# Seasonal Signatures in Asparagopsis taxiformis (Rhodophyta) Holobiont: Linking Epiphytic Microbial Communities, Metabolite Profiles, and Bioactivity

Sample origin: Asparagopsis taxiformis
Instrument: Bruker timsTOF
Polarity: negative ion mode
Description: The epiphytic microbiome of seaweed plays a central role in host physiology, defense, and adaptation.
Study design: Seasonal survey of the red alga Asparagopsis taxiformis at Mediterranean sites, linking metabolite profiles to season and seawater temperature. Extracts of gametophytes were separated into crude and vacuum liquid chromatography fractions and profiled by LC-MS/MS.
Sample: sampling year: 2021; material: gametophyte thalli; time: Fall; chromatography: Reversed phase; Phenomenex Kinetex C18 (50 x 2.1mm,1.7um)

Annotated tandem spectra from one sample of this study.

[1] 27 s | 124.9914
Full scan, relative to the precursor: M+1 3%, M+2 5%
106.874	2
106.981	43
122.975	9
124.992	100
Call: Likely formula C2H6O4S ([M-H]-, ion C2H5O4S-). Confidence 0.98.
Structure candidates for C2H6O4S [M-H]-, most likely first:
Isethionic acid, O=S(=O)(O)CCO 50%
1-hydroxyethane-1-sulfonic acid, CC(O)S(=O)(=O)O 5%
something else 45%
Peak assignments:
106.981 C2H3O3S- loss of H2O
124.992 C2H5O4S- precursor

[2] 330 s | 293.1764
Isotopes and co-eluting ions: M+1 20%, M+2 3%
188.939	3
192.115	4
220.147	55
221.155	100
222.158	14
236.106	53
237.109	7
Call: The ion is C17H25O4-. Confidence 1.00.
Peak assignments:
220.147 C14H20O2-•
221.155 C14H21O2- loss of C3H4O2
236.106 C13H16O4-•

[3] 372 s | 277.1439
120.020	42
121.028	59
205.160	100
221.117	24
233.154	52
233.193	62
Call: Likely formula C16H22O4 ([M-H]-, ion C16H21O4-). Confidence 0.90.
Peak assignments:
205.160 C14H21O- loss of C2O3
221.117 C13H17O3- loss of C3H4O
233.154 C15H21O2- loss of CO2

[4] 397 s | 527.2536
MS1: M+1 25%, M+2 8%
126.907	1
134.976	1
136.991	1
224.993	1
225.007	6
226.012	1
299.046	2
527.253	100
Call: Lipid SQMG 14:0 (C23H44O11S, [M-H]-); chains and positions are not fixed. Confidence 0.91.
Peak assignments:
134.976 C3H3O4S-
136.991 C3H5O4S-
225.007 C6H9O7S-
527.253 C23H43O11S- precursor

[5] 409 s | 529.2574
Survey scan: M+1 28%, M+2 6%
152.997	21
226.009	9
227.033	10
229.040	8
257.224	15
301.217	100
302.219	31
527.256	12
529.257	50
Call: Lipid: LPG 20:5 (C26H43O9P, [M-H]-). The chain is known only by its carbons and double bonds.
Peak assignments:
227.033 C6H12O7P-
301.217 C20H29O2-
